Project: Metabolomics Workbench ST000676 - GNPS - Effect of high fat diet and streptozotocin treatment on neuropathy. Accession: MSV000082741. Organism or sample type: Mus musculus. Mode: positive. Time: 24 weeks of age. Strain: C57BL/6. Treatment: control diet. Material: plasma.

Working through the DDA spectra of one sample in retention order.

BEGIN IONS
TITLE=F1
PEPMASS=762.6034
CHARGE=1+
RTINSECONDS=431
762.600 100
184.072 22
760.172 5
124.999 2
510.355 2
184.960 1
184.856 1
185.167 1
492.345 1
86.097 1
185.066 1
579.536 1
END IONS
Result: PC 34:0, C42H84NO8P, [M+H]+; phosphatidylcholine by its class-specific fragments. Sum composition; the individual chains are not resolved.
Peaks: 86.097 = C5H12N+; 124.999 = C2H6O4P+; 184.072 = C5H15NO4P+; 492.345 = C25H51NO6P+; 510.355 = C25H53NO7P+; 762.600 = precursor

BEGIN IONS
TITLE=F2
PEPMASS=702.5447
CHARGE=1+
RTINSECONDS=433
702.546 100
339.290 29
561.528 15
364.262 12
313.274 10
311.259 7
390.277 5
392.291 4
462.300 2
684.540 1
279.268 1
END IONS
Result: C39H77NO7P+; most likely C39H76NO7P as [M+H]+. No structure assigned. Estimated probability 1.00.
Peaks: 313.274 = C19H37O3+; 339.290 = C21H39O3+; 390.277 = C20H41NO4P+; 392.291 = C20H43NO4P+; 702.546 = precursor

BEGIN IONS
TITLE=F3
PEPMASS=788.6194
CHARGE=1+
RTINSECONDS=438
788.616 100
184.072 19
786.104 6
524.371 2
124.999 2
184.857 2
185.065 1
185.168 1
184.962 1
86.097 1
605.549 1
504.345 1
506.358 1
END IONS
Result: Level 3: PC 36:1 | C44H86NO8P | [M+H]+.
Peaks: 86.097 = C5H12N+; 124.999 = C2H6O4P+; 184.072 = C5H15NO4P+; 504.345 = C26H51NO6P+; 524.371 = C26H55NO7P+; 605.549 = C39H73O4+ loss of C5H14NO4P; 788.616 = precursor

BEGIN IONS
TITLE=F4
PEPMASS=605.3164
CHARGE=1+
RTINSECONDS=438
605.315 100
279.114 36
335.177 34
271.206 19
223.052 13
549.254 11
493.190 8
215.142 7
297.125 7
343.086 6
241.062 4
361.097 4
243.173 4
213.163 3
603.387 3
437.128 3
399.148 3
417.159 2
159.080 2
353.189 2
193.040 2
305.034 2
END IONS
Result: Level 3: C33H50O6P2 | [M+H]+ | Bis (2,4-di-tert-butylphenyl) pentaerythritol diphosphite or isomer | CC(C)(C)c1ccc(OP2OCC3(CO2)COP(Oc2ccc(C(C)(C)C)cc2C(C)(C)C)OC3)c(C(C)(C)C)c1.
Peaks: 159.080 = C11H11O+; 213.163 = C16H21+; 215.142 = C15H19O+; 223.052 = C11H12O3P+; 243.173 = C17H23O+; 271.206 = C19H27O+; 279.114 = C15H20O3P+; 335.177 = C19H28O3P+; 605.315 = precursor

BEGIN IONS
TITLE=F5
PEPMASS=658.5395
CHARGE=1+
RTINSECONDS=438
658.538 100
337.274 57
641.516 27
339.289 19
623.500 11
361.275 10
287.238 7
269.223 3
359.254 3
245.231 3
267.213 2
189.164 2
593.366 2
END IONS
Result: diacylglycerol; DG 38:6; C41H68O5; [M+NH4]+. Only the total of carbons and double bonds is known.
Peaks: 287.238 = C20H31O+; 337.274 = C21H37O3+; 339.289 = C21H39O3+; 623.500 = C41H67O4+ loss of H2O + NH3; 641.516 = C41H69O5+ loss of NH3; 658.538 = precursor

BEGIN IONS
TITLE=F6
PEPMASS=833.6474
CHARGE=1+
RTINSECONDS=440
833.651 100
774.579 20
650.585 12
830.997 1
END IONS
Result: [M+Na]+ of SM 42:3;O2, C47H91N2O6P. Estimated probability 1.00.
Peaks: 774.579 = C44H82NNaO6P+ loss of C3H9N; 833.651 = precursor

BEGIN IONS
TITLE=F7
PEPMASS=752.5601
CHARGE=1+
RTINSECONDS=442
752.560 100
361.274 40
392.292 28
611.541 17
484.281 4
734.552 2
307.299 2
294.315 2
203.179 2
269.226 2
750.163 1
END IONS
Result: [M+H]+ of PE O-38:5, C43H78NO7P. Estimated probability 0.99.
Peaks: 203.179 = C15H23+; 294.315 = C20H40N+; 307.299 = C21H39O+; 361.274 = C23H37O3+; 484.281 = C25H43NO6P+; 611.541 = C41H71O3+ loss of C2H8NO4P; 734.552 = C43H77NO6P+ loss of H2O; 752.560 = precursor

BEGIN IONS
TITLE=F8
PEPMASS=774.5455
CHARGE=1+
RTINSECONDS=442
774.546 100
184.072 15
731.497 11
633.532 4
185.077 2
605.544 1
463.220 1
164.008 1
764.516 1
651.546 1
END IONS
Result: The ion is best explained as C45H77NO7P+.
Peaks: 184.072 = C5H15NO4P+; 731.497 = C43H72O7P+ loss of C2H5N; 774.546 = precursor

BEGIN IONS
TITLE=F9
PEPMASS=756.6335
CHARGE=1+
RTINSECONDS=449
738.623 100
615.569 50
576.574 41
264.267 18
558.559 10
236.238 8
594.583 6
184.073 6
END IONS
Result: C44H86NO8+; most likely C44H85NO8 as [M+H]+. No structure assigned. Estimated probability 0.99.
Peaks: 236.238 = C16H30N+; 264.267 = C18H34N+; 558.559 = C38H72NO+ loss of C6H14O7; 576.574 = C38H74NO2+ loss of C6H12O6; 594.583 = C38H76NO3+ loss of C6H10O5; 615.569 = C41H75O3+ loss of C3H11NO5; 738.623 = C44H84NO7+ loss of H2O

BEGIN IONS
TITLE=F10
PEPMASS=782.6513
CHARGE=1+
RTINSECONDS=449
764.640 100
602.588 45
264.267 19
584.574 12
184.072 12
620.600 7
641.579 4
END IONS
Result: C46H88NO8+; most likely C46H87NO8 as [M+H]+. No structure assigned. Class: Sphingolipids. Estimated probability 0.97.
Peaks: 184.072 = C9H12O4+•; 264.267 = C18H34N+; 584.574 = C40H74NO+ loss of C6H14O7; 602.588 = C40H76NO2+ loss of C6H12O6; 620.600 = C40H78NO3+ loss of C6H10O5; 764.640 = C46H86NO7+ loss of H2O

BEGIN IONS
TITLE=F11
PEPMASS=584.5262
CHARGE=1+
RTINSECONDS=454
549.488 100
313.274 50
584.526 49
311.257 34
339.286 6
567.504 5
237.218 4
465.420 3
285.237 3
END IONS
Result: [M+NH4]+ of DG 16:0_16:1, C35H66O5 (rule-based lipid annotation).
Peaks: 311.257 = C19H35O3+; 313.274 = C19H37O3+; 549.488 = C35H65O4+ loss of H2O + NH3; 584.526 = precursor

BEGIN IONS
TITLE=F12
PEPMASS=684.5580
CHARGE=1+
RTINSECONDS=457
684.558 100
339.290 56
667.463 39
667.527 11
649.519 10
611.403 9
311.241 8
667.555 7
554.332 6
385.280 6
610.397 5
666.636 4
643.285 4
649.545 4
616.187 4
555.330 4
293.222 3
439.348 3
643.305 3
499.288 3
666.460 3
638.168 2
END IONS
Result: C43H74NO5+; most likely C43H70O5 as [M+NH4]+. No structure assigned. Class: Glycerolipids. Estimated probability 0.96.
Peaks: 339.290 = C21H39O3+; 649.519 = C43H69O4+ loss of H2O + NH3; 667.527 = C43H71O5+ loss of NH3; 667.555 = C43H73NO4+•; 684.558 = precursor

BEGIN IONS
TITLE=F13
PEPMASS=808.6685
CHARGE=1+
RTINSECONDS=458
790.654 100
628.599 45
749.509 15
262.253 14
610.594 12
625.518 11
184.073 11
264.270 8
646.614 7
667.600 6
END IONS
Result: C48H90NO8+; most likely C48H89NO8 as [M+H]+. No structure assigned. Class: Sphingolipids. Estimated probability 0.97.
Peaks: 184.073 = C9H12O4+•; 262.253 = C18H32N+; 610.594 = C42H76NO+ loss of C6H14O7; 628.599 = C42H78NO2+ loss of C6H12O6; 646.614 = C42H80NO3+ loss of C6H10O5; 667.600 = C45H79O3+ loss of C3H11NO5; 790.654 = C48H88NO7+ loss of H2O

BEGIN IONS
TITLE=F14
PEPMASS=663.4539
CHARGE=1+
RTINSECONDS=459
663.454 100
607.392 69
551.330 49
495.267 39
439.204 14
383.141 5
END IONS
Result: [M+H]+, C42H63O4P, c1(C(C)(C)C)ccc(OP(=O)(Oc2ccc(C(C)(C)C)cc2C(C)(C)C)Oc2ccc(C(C)(C)C)cc2C(C)(C)C)c(C(C)(C)C)c1, Tris(2,4-di-tert-butylphenyl)phosphate [level 2].
Peaks: 383.141 = C22H24O4P+; 439.204 = C26H32O4P+; 495.267 = C30H40O4P+ loss of C12H24; 551.330 = C34H48O4P+ loss of C8H16; 607.392 = C38H56O4P+ loss of C4H8; 663.454 = precursor

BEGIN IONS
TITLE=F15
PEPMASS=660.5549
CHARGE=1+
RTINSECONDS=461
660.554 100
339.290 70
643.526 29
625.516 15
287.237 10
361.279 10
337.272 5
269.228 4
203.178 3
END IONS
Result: C41H74NO5+; most likely C41H70O5 as [M+NH4]+. No structure assigned. Class: Glycerolipids. Estimated probability 1.00.
Peaks: 287.237 = C20H31O+; 337.272 = C21H37O3+; 339.290 = C21H39O3+; 625.516 = C41H69O4+ loss of H2O + NH3; 643.526 = C41H71O5+ loss of NH3; 660.554 = precursor

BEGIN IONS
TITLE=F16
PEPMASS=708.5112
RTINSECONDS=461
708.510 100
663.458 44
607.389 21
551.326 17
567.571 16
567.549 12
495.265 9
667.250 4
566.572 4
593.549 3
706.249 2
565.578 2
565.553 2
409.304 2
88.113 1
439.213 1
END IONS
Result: No confident match or formula.

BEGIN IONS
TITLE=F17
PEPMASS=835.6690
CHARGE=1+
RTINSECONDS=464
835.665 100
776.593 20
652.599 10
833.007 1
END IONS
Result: [M+Na]+ of SM 42:2;O2, C47H93N2O6P. Estimated probability 0.99.
Peaks: 776.593 = C44H84NNaO6P+ loss of C3H9N; 835.665 = precursor

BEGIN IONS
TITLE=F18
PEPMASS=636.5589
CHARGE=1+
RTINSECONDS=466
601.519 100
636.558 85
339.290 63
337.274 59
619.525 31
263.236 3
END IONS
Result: Level 3: DG 18:1_18:2 | C39H70O5 | [M+NH4]+.
Peaks: 337.274 = C21H37O3+; 339.290 = C21H39O3+; 601.519 = C39H69O4+ loss of H2O + NH3; 619.525 = C39H71O5+ loss of NH3; 636.558 = precursor

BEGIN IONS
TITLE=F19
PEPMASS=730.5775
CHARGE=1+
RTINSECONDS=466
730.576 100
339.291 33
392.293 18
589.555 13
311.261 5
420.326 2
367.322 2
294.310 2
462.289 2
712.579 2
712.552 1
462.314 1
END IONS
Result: C41H81NO7P+; most likely C41H80NO7P as [M+H]+. No structure assigned. Estimated probability 0.98.
Peaks: 311.261 = C22H33N+•; 589.555 = C39H73O3+ loss of C2H8NO4P; 730.576 = precursor

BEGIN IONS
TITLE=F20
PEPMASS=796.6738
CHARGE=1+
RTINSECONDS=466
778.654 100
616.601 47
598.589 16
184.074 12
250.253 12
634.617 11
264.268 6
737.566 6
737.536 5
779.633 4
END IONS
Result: C47H90NO8+; most likely C47H89NO8 as [M+H]+. No structure assigned. Class: Sphingolipids. Estimated probability 0.98.
Peaks: 184.074 = C12H10NO+; 250.253 = C17H32N+; 264.268 = C18H34N+; 598.589 = C41H76NO+ loss of C6H14O7; 616.601 = C41H78NO2+ loss of C6H12O6; 778.654 = C47H88NO7+ loss of H2O
